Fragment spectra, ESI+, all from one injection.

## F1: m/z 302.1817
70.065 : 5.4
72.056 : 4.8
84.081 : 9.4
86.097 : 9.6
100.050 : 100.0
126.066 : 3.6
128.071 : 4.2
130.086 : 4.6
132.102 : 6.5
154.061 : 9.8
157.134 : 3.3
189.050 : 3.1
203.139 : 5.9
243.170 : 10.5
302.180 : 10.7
Ion formula probably C12H24N5O4+. Retention time: 1.9 min.
Fragment ions: 70.065 = C4H8N+; 84.081 = C5H10N+; 86.097 = C5H12N+; 100.050 = C3H6N3O+; 128.071 = C6H10NO2+; 130.086 = C6H12NO2+; 132.102 = C6H14NO2+; 154.061 = C6H8N3O2+; 203.139 = C9H19N2O3+ (loss of C3H5N3O); 302.180 = C12H24N5O4+ (precursor)

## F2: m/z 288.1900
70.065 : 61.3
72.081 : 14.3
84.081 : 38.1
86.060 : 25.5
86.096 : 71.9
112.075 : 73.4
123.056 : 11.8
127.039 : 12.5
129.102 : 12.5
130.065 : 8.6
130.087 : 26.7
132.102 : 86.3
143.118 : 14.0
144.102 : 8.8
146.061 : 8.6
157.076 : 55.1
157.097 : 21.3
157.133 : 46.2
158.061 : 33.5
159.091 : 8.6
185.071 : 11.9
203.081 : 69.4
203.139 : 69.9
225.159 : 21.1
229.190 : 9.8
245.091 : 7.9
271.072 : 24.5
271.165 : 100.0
Likely formula C13H25N3O4 ([M+H]+, ion C13H26N3O4+). Likely class: Carboxylic acids and derivatives. Retention time: 1.9 min.
Fragment ions: 70.065 = C4H8N+; 72.081 = C4H10N+; 84.081 = C5H10N+; 86.060 = C4H8NO+; 86.096 = C5H12N+; 112.075 = C6H10NO+; 123.056 = C6H7N2O+; 127.039 = C6H7O3+; 129.102 = C6H13N2O+; 130.065 = C9H8N+; 130.087 = C6H12NO2+; 132.102 = C6H14NO2+; 143.118 = C7H15N2O+; 144.102 = C7H14NO2+; 146.061 = C9H8NO+; 157.076 = C10H9N2+; 157.097 = C7H13N2O2+; 157.133 = C8H17N2O+; 158.061 = C10H8NO+; 159.091 = C10H11N2+; 203.139 = C9H19N2O3+ (loss of C4H7NO); 225.159 = C12H21N2O2+ (loss of CH5NO2); 229.190 = C12H25N2O2+ (loss of CHNO2); 271.165 = C13H23N2O4+ (loss of NH3)

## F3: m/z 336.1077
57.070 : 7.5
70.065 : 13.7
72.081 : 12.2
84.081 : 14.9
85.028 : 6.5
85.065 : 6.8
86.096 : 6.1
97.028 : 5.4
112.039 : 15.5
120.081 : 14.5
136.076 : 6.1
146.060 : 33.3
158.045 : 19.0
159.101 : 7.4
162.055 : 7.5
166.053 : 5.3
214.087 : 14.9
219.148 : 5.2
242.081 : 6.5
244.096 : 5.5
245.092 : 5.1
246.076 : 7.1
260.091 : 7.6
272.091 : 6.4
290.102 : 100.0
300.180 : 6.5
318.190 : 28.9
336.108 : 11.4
Ion formula probably C16H18NO7+. Retention time: 1.9 min.
Fragment ions: 57.070 = C4H9+; 70.065 = C4H8N+; 72.081 = C4H10N+; 84.081 = C5H10N+; 85.028 = C4H5O2+; 85.065 = C5H9O+; 86.096 = C5H12N+; 97.028 = C5H5O2+; 112.039 = C5H6NO2+; 120.081 = C8H10N+; 136.076 = C8H10NO+; 146.060 = C9H8NO+; 158.045 = C6H8NO4+; 162.055 = C9H8NO2+; 214.087 = C13H12NO2+; 242.081 = C14H12NO3+ (loss of C2H6O4); 246.076 = C13H12NO4+ (loss of C3H6O3); 260.091 = C14H14NO4+ (loss of C2H4O3); 272.091 = C15H14NO4+ (loss of CH2O2 + H2O); 290.102 = C15H16NO5+ (loss of CH2O2); 336.108 = C16H18NO7+ (precursor)

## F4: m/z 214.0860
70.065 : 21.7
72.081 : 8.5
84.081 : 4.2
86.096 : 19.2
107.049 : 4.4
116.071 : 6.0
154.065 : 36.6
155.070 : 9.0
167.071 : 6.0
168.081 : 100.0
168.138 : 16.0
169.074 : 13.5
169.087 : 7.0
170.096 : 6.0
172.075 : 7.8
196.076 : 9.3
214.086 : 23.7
Composition C13H12NO2+; not identified further. Retention time: 1.9 min.
Fragment ions: 107.049 = C7H7O+; 154.065 = C11H8N+ (loss of C2H4O2); 168.081 = C12H10N+ (loss of CH2O2); 170.096 = C12H12N+ (loss of CO2); 172.075 = C11H10NO+ (loss of C2H2O); 196.076 = C13H10NO+ (loss of H2O); 214.086 = C13H12NO2+ (precursor)

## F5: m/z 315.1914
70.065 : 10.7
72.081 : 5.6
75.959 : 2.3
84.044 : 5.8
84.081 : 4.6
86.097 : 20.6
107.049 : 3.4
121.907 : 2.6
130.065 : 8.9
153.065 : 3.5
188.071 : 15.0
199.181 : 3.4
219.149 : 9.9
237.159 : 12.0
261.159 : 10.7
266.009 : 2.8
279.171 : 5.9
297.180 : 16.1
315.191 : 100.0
Composition C15H27N2O5+; not identified further. Retention time: 1.9 min.
Fragment ions: 70.065 = C4H8N+; 72.081 = C4H10N+; 84.044 = C4H6NO+; 84.081 = C5H10N+; 86.097 = C5H12N+; 107.049 = C7H7O+; 130.065 = C9H8N+; 153.065 = C7H9N2O2+; 199.181 = C11H23N2O+; 219.149 = C13H19N2O+ (loss of C2H8O4); 237.159 = C13H21N2O2+ (loss of C2H6O3); 261.159 = C15H21N2O2+ (loss of 3 H2O); 279.171 = C15H23N2O3+ (loss of 2 H2O); 297.180 = C15H25N2O4+ (loss of H2O); 315.191 = C15H27N2O5+ (precursor)

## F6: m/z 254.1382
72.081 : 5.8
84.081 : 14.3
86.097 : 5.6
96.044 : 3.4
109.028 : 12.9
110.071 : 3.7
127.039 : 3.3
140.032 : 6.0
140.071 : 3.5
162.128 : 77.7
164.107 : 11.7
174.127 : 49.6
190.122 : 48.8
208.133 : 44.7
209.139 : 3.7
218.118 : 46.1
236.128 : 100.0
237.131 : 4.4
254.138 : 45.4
Likely formula C13H19NO4 ([M+H]+, ion C13H20NO4+). Retention time: 1.9 min.
Fragment ions: 72.081 = C4H10N+; 84.081 = C5H10N+; 86.097 = C5H12N+; 109.028 = C6H5O2+; 162.128 = C11H16N+ (loss of C2H4O4); 164.107 = C10H14NO+ (loss of C3H6O3); 174.127 = C12H16N+ (loss of CH4O4); 190.122 = C12H16NO+ (loss of CH2O2 + H2O); 208.133 = C12H18NO2+ (loss of CH2O2); 218.118 = C13H16NO2+ (loss of 2 H2O); 236.128 = C13H18NO3+ (loss of H2O); 254.138 = C13H20NO4+ (precursor)

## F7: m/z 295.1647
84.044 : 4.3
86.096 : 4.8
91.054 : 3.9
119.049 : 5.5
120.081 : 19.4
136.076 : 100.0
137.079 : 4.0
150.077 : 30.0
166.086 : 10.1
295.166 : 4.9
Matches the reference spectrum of H-Tyr-Leu-OH. Formula C15H22N2O4, ion [M+H]+, structure CC(C)CC(NC(=O)C(N)Cc1ccc(O)cc1)C(=O)O. Isomers are not excluded. Retention time: 1.9 min.
Fragment ions: 84.044 = C4H6NO+; 86.096 = C5H12N+; 91.054 = C7H7+; 119.049 = C8H7O+; 120.081 = C8H10N+; 136.076 = C8H10NO+; 166.086 = C9H12NO2+; 295.166 = C15H23N2O4+ (precursor)

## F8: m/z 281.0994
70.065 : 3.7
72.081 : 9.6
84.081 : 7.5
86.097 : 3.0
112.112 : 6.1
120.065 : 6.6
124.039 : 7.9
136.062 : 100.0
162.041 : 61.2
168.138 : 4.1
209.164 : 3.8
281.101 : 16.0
Likely formula C10H12N6O4 ([M+H]+, ion C10H13N6O4+). Retention time: 2.0 min.
Fragment ions: 72.081 = C4H10N+; 84.081 = C5H10N+; 120.065 = C4H10NO3+; 124.039 = C6H6NO2+; 136.062 = C5H6N5+; 162.041 = C6H4N5O+; 281.101 = C10H13N6O4+ (precursor)
Chance of each structure for C10H12N6O4 [M+H]+: 0.44 3-hydroxy-2-(7H-purin-6-ylcarbamoylamino)butanoic acid, CC(O)C(NC(=O)Nc1ncnc2nc[nH]c12)C(=O)O; 0.56 not listed

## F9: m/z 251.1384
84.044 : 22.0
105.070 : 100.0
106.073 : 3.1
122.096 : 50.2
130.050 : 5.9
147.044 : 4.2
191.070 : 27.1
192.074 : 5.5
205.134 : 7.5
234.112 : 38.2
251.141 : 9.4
Likely formula C13H18N2O3 ([M+H]+, ion C13H19N2O3+). Retention time: 2.0 min.
Fragment ions: 84.044 = C4H6NO+; 105.070 = C8H9+; 122.096 = C8H12N+; 130.050 = C5H8NO3+; 147.044 = C9H7O2+; 191.070 = C11H11O3+ (loss of C2H8N2); 205.134 = C12H17N2O+ (loss of CH2O2); 234.112 = C13H16NO3+ (loss of NH3); 251.141 = C13H19N2O3+ (precursor)
Chance of each structure for C13H18N2O3 [M+H]+: 0.23 2-amino-5-oxo-5-(2-phenylethylamino)pentanoic acid, NC(CCC(=O)NCCc1ccccc1)C(=O)O (in silico); 0.77 not listed

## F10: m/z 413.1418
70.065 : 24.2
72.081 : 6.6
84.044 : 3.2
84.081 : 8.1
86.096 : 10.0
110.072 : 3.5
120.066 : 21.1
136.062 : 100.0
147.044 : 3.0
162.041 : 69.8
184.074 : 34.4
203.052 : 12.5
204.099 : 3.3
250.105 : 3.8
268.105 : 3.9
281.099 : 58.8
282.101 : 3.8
Tentative: N6-Threonylcarbamoyladenosine (C15H20N6O8, [M+H]+), C(O)C1OC(n2cnc3c(NC(=O)NC(C(=O)O)C(C)O)ncnc32)C(O)C1O, or a close isomer. Retention time: 2.0 min.
Fragment ions: 120.066 = C4H10NO3+; 136.062 = C5H6N5+; 162.041 = C6H4N5O+; 281.099 = C10H13N6O4+

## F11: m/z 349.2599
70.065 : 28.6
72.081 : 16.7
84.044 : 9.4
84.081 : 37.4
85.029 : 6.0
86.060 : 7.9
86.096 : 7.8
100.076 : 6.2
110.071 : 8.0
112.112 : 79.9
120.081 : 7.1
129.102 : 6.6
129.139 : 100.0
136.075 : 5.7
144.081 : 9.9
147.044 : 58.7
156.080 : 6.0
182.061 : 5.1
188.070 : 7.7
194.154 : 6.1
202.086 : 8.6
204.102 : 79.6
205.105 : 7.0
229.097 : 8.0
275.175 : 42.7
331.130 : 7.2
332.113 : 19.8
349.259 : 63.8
Likely formula C19H32N4O2 ([M+H]+, ion C19H33N4O2+). Retention time: 2.0 min.
Fragment ions: 70.065 = C4H8N+; 72.081 = C4H10N+; 84.044 = C4H6NO+; 84.081 = C5H10N+; 85.029 = C4H5O2+; 86.060 = C4H8NO+; 86.096 = C5H12N+; 100.076 = C5H10NO+; 110.071 = C5H8N3+; 112.112 = C7H14N+; 120.081 = C8H10N+; 129.102 = C6H13N2O+; 129.139 = C7H17N2+; 136.075 = C8H10NO+; 144.081 = C10H10N+; 147.044 = C9H7O2+; 182.061 = C12H8NO+; 188.070 = C11H10NO2+; 194.154 = C12H20NO+; 204.102 = C12H14NO2+; 275.175 = C16H23N2O2+ (loss of C3H10N2); 349.259 = C19H33N4O2+ (precursor)
Chance of each structure for C19H32N4O2 [M+H]+: 0.19 NCCCNCCCCNCCCNC(=O)C=Cc1ccc(O)cc1 (in silico); 0.13 NCCCNCCCCNCCCNC(=O)C=Cc1cccc(O)c1; 0.68 not listed

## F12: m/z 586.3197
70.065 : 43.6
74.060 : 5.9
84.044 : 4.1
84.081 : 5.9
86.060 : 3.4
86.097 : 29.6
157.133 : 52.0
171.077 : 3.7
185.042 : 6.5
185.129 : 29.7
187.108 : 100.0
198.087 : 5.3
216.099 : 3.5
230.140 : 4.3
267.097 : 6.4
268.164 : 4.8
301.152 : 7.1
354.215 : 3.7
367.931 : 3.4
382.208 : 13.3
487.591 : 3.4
Likely formula C25H43N7O9 ([M+H]+, ion C25H44N7O9+). Likely class: Polypeptides. Retention time: 2.0 min.
Fragment ions: 70.065 = C4H8N+; 74.060 = C3H8NO+; 84.044 = C4H6NO+; 84.081 = C5H10N+; 86.097 = C5H12N+; 157.133 = C8H17N2O+; 185.129 = C9H17N2O2+; 187.108 = C8H15N2O3+; 198.087 = C8H12N3O3+; 230.140 = C12H16N5+; 267.097 = C12H15N2O5+

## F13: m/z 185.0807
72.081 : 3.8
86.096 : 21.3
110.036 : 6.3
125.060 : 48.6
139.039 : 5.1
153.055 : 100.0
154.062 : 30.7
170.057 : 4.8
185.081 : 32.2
Putatively 3,4,5-Trimethoxyphenol (C9H12O4, [M+H]+): COc1cc(O)cc(OC)c1OC. Retention time: 2.0 min.
Fragment ions: 125.060 = C7H9O2+ (loss of C2H4O2); 139.039 = C7H7O3+ (loss of C2H6O); 153.055 = C8H9O3+ (loss of CH4O); 154.062 = C8H10O3+•; 185.081 = C9H13O4+ (precursor)

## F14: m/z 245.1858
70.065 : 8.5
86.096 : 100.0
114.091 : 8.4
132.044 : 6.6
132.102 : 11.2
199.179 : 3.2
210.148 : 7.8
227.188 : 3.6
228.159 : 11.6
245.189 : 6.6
Level 3: related to the [M+H]+ ion of ValylIsoleucine, CCC(C)C(NC(=O)C(N)C(C)C)C(=O)O, with +CH2 (+14.0157 Da). (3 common, 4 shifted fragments) So [M+H]+ of C12H24N2O3. Treat the relationship as a lead only. Retention time: 2.0 min.
Fragment ions: 70.065 = C4H8N+; 86.096 = C5H12N+; 132.102 = C6H14NO2+; 199.179 = C11H23N2O+ (loss of CH2O2)

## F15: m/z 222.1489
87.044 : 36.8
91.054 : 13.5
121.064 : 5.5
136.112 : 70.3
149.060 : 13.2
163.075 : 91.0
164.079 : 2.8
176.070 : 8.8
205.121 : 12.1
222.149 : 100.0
Composition C13H20NO2+; not identified further. Retention time: 2.0 min.
Fragment ions: 87.044 = C4H7O2+; 91.054 = C7H7+; 121.064 = C8H9O+; 136.112 = C9H14N+ (loss of C4H6O2); 149.060 = C9H9O2+ (loss of C4H11N); 163.075 = C10H11O2+ (loss of C3H9N); 205.121 = C13H17O2+ (loss of NH3); 222.149 = C13H20NO2+ (precursor)

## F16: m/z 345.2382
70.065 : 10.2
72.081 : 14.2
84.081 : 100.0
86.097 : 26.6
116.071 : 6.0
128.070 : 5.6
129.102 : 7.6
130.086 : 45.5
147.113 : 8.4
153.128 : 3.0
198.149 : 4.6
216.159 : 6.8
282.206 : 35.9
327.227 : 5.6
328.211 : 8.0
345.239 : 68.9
Likely formula C17H32N2O5 ([M+H]+, ion C17H33N2O5+). Retention time: 2.0 min.
Fragment ions: 70.065 = C4H8N+; 72.081 = C4H10N+; 84.081 = C5H10N+; 86.097 = C5H12N+; 116.071 = C5H10NO2+; 128.070 = C6H10NO2+; 129.102 = C6H13N2O+; 130.086 = C6H12NO2+; 147.113 = C6H15N2O2+; 198.149 = C11H20NO2+; 216.159 = C11H22NO3+; 282.206 = C16H28NO3+ (loss of CH5NO2); 327.227 = C17H31N2O4+ (loss of H2O); 328.211 = C17H30NO5+ (loss of NH3); 345.239 = C17H33N2O5+ (precursor)
Chance of each structure for C17H32N2O5 [M+H]+: 0.15 NCCCCC(NC(=O)CCCCCCCCCC(=O)O)C(=O)O (in silico); 0.85 not listed

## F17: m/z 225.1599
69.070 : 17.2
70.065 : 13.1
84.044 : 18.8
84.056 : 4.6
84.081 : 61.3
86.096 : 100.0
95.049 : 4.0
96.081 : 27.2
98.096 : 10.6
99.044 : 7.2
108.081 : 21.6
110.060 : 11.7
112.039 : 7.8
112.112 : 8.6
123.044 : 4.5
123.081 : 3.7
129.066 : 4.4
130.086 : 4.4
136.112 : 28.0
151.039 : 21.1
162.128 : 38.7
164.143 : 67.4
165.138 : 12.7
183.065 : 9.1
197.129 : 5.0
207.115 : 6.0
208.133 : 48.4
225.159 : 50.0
Ion formula probably C12H21N2O2+. Retention time: 2.1 min.
Fragment ions: 69.070 = C5H9+; 70.065 = C4H8N+; 84.044 = C4H6NO+; 84.081 = C5H10N+; 86.096 = C5H12N+; 96.081 = C6H10N+; 98.096 = C6H12N+; 99.044 = C5H7O2+; 108.081 = C7H10N+; 110.060 = C6H8NO+; 112.039 = C5H6NO2+; 112.112 = C7H14N+; 123.044 = C7H7O2+; 129.066 = C5H9N2O2+ (loss of C7H12); 130.086 = C6H12NO2+ (loss of C6H9N); 136.112 = C9H14N+ (loss of C3H7NO2); 162.128 = C11H16N+ (loss of CH5NO2); 164.143 = C11H18N+ (loss of CH3NO2); 165.138 = C10H17N2+ (loss of C2H4O2); 197.129 = C10H17N2O2+ (loss of C2H4); 208.133 = C12H18NO2+ (loss of NH3); 225.159 = C12H21N2O2+ (precursor)

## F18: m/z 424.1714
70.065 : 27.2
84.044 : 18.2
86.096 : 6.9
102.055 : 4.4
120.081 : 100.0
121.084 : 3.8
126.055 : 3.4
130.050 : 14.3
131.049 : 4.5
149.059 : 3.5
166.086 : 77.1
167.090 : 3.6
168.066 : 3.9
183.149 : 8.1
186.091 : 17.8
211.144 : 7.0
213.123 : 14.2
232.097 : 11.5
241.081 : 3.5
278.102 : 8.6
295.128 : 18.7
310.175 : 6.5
Likely formula C19H25N3O8 ([M+H]+, ion C19H26N3O8+). Retention time: 2.1 min.
Fragment ions: 70.065 = C4H8N+; 84.044 = C4H6NO+; 86.096 = C5H12N+; 102.055 = C4H8NO2+; 120.081 = C8H10N+; 130.050 = C5H8NO3+; 131.049 = C9H7O+; 166.086 = C9H12NO2+; 183.149 = C10H19N2O+; 186.091 = C12H12NO+; 211.144 = C11H19N2O2+; 213.123 = C10H17N2O3+; 232.097 = C13H14NO3+; 278.102 = C14H16NO5+; 295.128 = C14H19N2O5+; 310.175 = C15H24N3O4+
Chance of each structure for C19H25N3O8 [M+H]+: 0.17 NC(CCC(=O)NC(CCC(=O)NC(Cc1ccccc1)C(=O)O)C(=O)O)C(=O)O (in silico); 0.03 NC(CCC(=O)NC(CCC(=O)O)C(=O)NC(Cc1ccccc1)C(=O)O)C(=O)O (in silico); 0.80 not listed

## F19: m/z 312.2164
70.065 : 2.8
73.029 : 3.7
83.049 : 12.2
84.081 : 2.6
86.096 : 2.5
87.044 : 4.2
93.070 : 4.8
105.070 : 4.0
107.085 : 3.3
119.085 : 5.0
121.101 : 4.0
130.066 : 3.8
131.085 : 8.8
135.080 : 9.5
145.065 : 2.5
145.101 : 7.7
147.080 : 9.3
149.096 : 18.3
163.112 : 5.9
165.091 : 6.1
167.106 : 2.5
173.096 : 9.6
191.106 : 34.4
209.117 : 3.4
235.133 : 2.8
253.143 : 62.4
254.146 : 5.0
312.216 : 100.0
Likely formula C17H30NO4 ([M]+, ion C17H30NO4+). Retention time: 2.1 min.
Fragment ions: 70.065 = C4H8N+; 73.029 = C3H5O2+; 83.049 = C5H7O+; 84.081 = C5H10N+; 86.096 = C5H12N+; 87.044 = C4H7O2+; 93.070 = C7H9+; 105.070 = C8H9+; 107.085 = C8H11+; 119.085 = C9H11+; 121.101 = C9H13+; 130.066 = C9H8N+; 131.085 = C10H11+; 135.080 = C9H11O+; 145.065 = C10H9O+; 145.101 = C11H13+; 147.080 = C10H11O+; 149.096 = C10H13O+; 163.112 = C11H15O+; 165.091 = C10H13O2+; 209.117 = C12H17O3+; 235.133 = C14H19O3+ (loss of C3H11NO); 253.143 = C14H21O4+ (loss of C3H9N); 312.216 = C17H30NO4+ (precursor)
Chance of each structure for C17H30NO4 [M]+: 0.11 C[N+](C)(C)CCOC(=O)CC1CCC(=O)C1CC=CCCO (in silico); 0.89 not listed

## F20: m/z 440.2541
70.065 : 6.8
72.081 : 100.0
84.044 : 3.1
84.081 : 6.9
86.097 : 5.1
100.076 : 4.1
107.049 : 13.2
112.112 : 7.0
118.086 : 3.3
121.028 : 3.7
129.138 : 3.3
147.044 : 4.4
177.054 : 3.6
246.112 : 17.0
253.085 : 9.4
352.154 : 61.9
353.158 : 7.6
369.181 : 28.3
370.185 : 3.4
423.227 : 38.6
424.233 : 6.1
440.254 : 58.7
The ion is best explained as C25H34N3O4+. Retention time: 2.1 min.
Fragment ions: 70.065 = C4H8N+; 72.081 = C4H10N+; 84.081 = C5H10N+; 86.097 = C5H12N+; 100.076 = C5H10NO+; 107.049 = C7H7O+; 112.112 = C7H14N+; 147.044 = C9H7O2+; 246.112 = C14H16NO3+; 253.085 = C16H13O3+; 352.154 = C21H22NO4+ (loss of C4H12N2); 369.181 = C21H25N2O4+ (loss of C4H9N); 423.227 = C25H31N2O4+ (loss of NH3); 440.254 = C25H34N3O4+ (precursor)

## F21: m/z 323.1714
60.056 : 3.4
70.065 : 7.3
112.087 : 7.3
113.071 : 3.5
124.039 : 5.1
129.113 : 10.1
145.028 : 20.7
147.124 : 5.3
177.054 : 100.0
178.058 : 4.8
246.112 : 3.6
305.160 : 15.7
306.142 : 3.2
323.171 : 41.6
Likely formula C15H22N4O4 ([M+H]+, ion C15H23N4O4+). Likely class: Cinnamic acids and derivatives. Retention time: 2.1 min.
Fragment ions: 70.065 = C4H8N+; 112.087 = C5H10N3+; 124.039 = C6H6NO2+; 129.113 = C5H13N4+; 145.028 = C9H5O2+; 147.124 = C5H15N4O+; 177.054 = C10H9O3+; 305.160 = C15H21N4O3+ (loss of H2O); 323.171 = C15H23N4O4+ (precursor)
Chance of each structure for C15H22N4O4 [M+H]+: 0.11 COc1cc(C=CC(=O)NCCC(O)CNC(=N)N)ccc1O (in silico); 0.03 COc1cc(C=CC(=O)NCC(O)CCNC(=N)N)ccc1O (in silico); 0.86 not listed

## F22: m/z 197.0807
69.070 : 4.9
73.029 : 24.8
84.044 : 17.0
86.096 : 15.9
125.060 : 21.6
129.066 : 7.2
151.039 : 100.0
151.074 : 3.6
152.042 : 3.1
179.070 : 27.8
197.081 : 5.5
Level 4: C10H12O4 | [M+H]+. Retention time: 2.1 min.
Fragment ions: 69.070 = C5H9+; 73.029 = C3H5O2+; 125.060 = C7H9O2+ (loss of C3H4O2); 151.039 = C8H7O3+ (loss of C2H6O); 179.070 = C10H11O3+ (loss of H2O); 197.081 = C10H13O4+ (precursor)

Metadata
Source given for the study: C57BL/6N
MS platform: Q Exactive
Study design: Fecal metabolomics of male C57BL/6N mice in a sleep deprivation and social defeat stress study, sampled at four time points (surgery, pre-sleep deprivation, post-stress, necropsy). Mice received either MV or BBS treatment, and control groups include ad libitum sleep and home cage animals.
Sample metadata: extract: methanol-water (1:1); method: C18 reverse phase, positive mode, Q Exactive; time: necropsy; latitude and longitude as deposited: 42.06 N, 87.67 W; material: control food
Project: ONR Primary - Stool
MassIVE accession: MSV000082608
